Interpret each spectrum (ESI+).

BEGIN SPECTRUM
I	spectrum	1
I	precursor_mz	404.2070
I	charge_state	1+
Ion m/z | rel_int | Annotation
387.1797 | 10000 | C22H27O6+ loss of NH3
105.0697 | 6772 | C8H9+
121.0643 | 5278 | C8H9O+
404.2064 | 3994 | C22H30NO6+ precursor
267.1220 | 3035 | C14H19O5+
147.0641 | 1213 | C6H11O4+
369.1679 | 919 | C22H25O5+ loss of H2O + NH3
129.0539 | 910 | C6H9O3+
281.1009 | 788 | C14H17O6+
93.0696 | 674 | C7H9+
69.0342 | 598 | C4H5O+
111.0439 | 349 | 
119.0483 | 318 | 
END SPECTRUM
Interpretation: C22H30NO6+; most likely C22H26O6 as [M+NH4]+. No structure assigned. Estimated probability 0.99. RT = 29 s.
Structure candidates for C22H26O6 [M+NH4]+, most likely first: Cc1ccc(C2OC3COC(c4ccc(C)cc4)OC3C(C(O)CO)O2)cc1: 0.47; Cc1cccc(C2OC3COC(c4cccc(C)c4)OC3C(C(O)CO)O2)c1: 0.06; Cc1ccccc1C1OC2COC(c3ccccc3C)OC2C(C(O)CO)O1: 0.05; Cc1ccc(C2OCC(C3OC(c4ccc(C)cc4)OC3C(O)CO)O2)cc1: 0.04; none of these: 0.38

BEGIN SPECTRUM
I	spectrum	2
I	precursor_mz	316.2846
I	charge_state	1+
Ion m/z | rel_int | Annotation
281.2466 | 10000 | C18H33O2+ loss of H2O + NH3
299.2563 | 3975 | C18H35O3+ loss of NH3
263.2346 | 1217 | 
316.2854 | 1116 | C18H38NO3+ precursor
245.2252 | 767 | C18H29+ loss of H9NO3
267.1927 | 614 | 
249.1844 | 449 | 
299.2223 | 446 | 
253.2489 | 314 | 
235.2425 | 314 | 
END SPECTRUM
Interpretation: C18H38NO3+; most likely C18H34O3 as [M+NH4]+. No structure assigned. Likely class: Fatty Acyls. Estimated probability 0.97. RT = 61 s.
Structure candidates for C18H34O3 [M+NH4]+, most likely first: 10-Oxooctadecanoic acid, CCCCCCCCC(=O)CCCCCCCCC(=O)O: 0.19; FA 18:1+1O, CCCCCCCCC1OC1CCCCCCCC(=O)O: 0.13; 9-Oxooctadecanoic acid, CCCCCCCCCC(=O)CCCCCCCC(=O)O: 0.10; 8-oxo-octadecanoic acid, CCCCCCCCCCC(=O)CCCCCCC(=O)O: 0.03; 12-Oxooctadecanoic acid, CCCCCCC(=O)CCCCCCCCCCC(=O)O: 0.03; none of these: 0.52

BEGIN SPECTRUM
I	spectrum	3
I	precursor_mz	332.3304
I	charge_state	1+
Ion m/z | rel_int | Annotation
332.3301 | 10000 | C23H42N+ precursor
240.2677 | 2556 | C16H34N+ loss of C7H8
91.0544 | 1017 | C7H7+
58.0676 | 280 | 
119.0853 | 96 | 
END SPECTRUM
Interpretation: Benzyl-dimethyl-tetradecylammonium, CCCCCCCCCCCCCC[N+](C)(C)Cc1ccccc1 or a close isomer (C23H42N, [M]+). Likely class: Benzene and substituted derivatives. Estimated probability 0.97. RT = 74 s.
Structure candidates for C23H42N [M]+, most likely first: Benzyl-dimethyl-tetradecylammonium, CCCCCCCCCCCCCC[N+](C)(C)Cc1ccccc1: 0.97; none of these: 0.03

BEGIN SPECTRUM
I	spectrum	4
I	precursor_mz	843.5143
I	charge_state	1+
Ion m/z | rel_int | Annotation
843.5061 | 10000 | C48H76O10P+ precursor
385.2701 | 9173 | C18H42O6P+
361.2725 | 8759 | C23H37O3+
184.0725 | 2739 | C9H12O4+•
825.5197 | 1840 | 
785.5677 | 854 | 
506.2437 | 788 | 
507.2401 | 658 | C30H35O7+
785.5297 | 644 | 
671.5052 | 579 | 
482.2322 | 563 | 
825.6080 | 556 | 
269.2253 | 530 | C20H29+
825.5767 | 410 | 
807.4885 | 399 | 
783.5438 | 328 | 
807.5536 | 326 | 
203.1794 | 321 | 
287.2297 | 312 | 
743.4901 | 308 | 
505.2375 | 297 | 
END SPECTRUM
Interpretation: Ion formula probably C48H76O10P+. RT = 283 s

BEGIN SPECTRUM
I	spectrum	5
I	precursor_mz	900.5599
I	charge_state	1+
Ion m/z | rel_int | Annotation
623.5032 | 10000 | 
900.5721 | 3894 | 
883.5312 | 1835 | C47H80O13P+ loss of NH3
842.5947 | 399 | 
339.2895 | 363 | 
END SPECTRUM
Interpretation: Lipid: PI 38:6 (C47H79O13P, [M+NH4]+). Only the total of carbons and double bonds is known. RT = 302 s

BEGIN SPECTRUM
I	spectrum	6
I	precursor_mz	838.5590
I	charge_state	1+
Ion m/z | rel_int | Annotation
339.2890 | 10000 | C21H39O3+
385.2733 | 8076 | C25H37O3+
821.5331 | 3176 | C46H78O10P+ loss of NH3
838.5602 | 2837 | C46H81NO10P+ precursor
803.5230 | 1332 | C46H76O9P+ loss of H2O + NH3
649.5180 | 591 | 
END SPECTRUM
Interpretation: Ion formula probably C46H81NO10P+. RT = 311 s

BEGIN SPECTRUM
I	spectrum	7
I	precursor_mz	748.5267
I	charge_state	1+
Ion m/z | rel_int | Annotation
359.2582 | 10000 | C23H35O3+
607.5084 | 9844 | C41H67O3+
361.2740 | 9233 | C23H37O3+
388.2611 | 7151 | 
390.2770 | 7049 | 
184.0731 | 6313 | C5H15NO4P+
385.2728 | 2486 | 
185.0756 | 1805 | 
730.5193 | 1260 | C43H73NO6P+ loss of H2O
364.2623 | 1123 | 
563.5383 | 1097 | C37H71O3+
484.2836 | 1017 | C25H43NO6P+
482.2659 | 1011 | C25H41NO6P+
387.2907 | 909 | 
186.0768 | 774 | 
292.3010 | 423 | C20H38N+
362.2462 | 413 | 
201.1608 | 349 | 
269.2271 | 349 | 
203.1791 | 335 | 
END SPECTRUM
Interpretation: Composition C43H75NO7P+; not identified further. Likely class: Glycerophospholipids. Estimated probability 0.99. RT = 383 s

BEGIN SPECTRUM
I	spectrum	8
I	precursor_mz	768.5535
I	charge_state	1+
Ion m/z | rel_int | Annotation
627.5339 | 10000 | C41H71O4+
184.0732 | 1544 | C5H15NO4P+
END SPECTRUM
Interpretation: Composition C43H79NO8P+; not identified further. Likely class: Glycerophospholipids. Estimated probability 0.99. RT = 408 s

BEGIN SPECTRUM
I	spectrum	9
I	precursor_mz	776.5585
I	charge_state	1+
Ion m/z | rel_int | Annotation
776.5634 | 10000 | C45H79NO7P+ precursor
387.2885 | 7319 | C25H39O3+
390.2761 | 4485 | 
635.5385 | 4084 | C43H71O3+
361.2733 | 2095 | C23H37O3+
416.2919 | 1644 | 
184.0730 | 1338 | C5H15NO4P+
510.2965 | 745 | C27H45NO6P+
758.5440 | 546 | C45H77NO6P+ loss of H2O
718.5684 | 409 | 
185.0757 | 398 | 
591.5540 | 274 | 
292.2992 | 257 | 
389.3039 | 257 | 
774.0856 | 255 | 
484.2803 | 224 | 
END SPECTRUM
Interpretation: Formula only (level 4): ion C45H79NO7P+; adduct uncertain. RT = 408 s

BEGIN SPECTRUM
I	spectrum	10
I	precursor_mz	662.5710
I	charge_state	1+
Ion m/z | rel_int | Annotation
662.5678 | 10000 | C41H76NO5+ precursor
645.5426 | 4185 | C41H73O5+ loss of NH3
627.5299 | 2986 | C41H71O4+ loss of H2O + NH3
313.2733 | 2583 | C19H37O3+
389.3063 | 1859 | C25H41O3+
339.2898 | 1600 | C21H39O3+
363.2907 | 1027 | 
315.2674 | 529 | C22H35O+
289.2531 | 297 | C20H33O+
551.3311 | 277 | 
644.6130 | 256 | 
607.3965 | 175 | 
297.2528 | 172 | 
271.2467 | 171 | 
365.3044 | 164 | 
END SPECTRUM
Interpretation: Composition C41H76NO5+; not identified further. Likely class: Glycerolipids. Estimated probability 1.00. RT = 470 s

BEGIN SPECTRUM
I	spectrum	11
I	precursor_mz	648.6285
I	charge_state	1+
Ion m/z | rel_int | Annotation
630.6149 | 10000 | C42H80NO2+ loss of H2O
264.2669 | 4800 | C18H34N+
612.6053 | 2915 | C42H78NO+ loss of 2 H2O
648.6260 | 2817 | C42H82NO3+ precursor
282.2784 | 1588 | C18H36NO+
252.2675 | 945 | C17H34N+
600.6058 | 782 | C41H78NO+ loss of CH4O2
END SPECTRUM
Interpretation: [M+H]+ of Cer 18:1;O2/24:1, C42H81NO3 (rule-based lipid annotation). RT = 509 s

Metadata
Organism: Mus musculus
This injection: material: macrophages; method: QTOF positive mode; genotype: RAGE knockout
Project: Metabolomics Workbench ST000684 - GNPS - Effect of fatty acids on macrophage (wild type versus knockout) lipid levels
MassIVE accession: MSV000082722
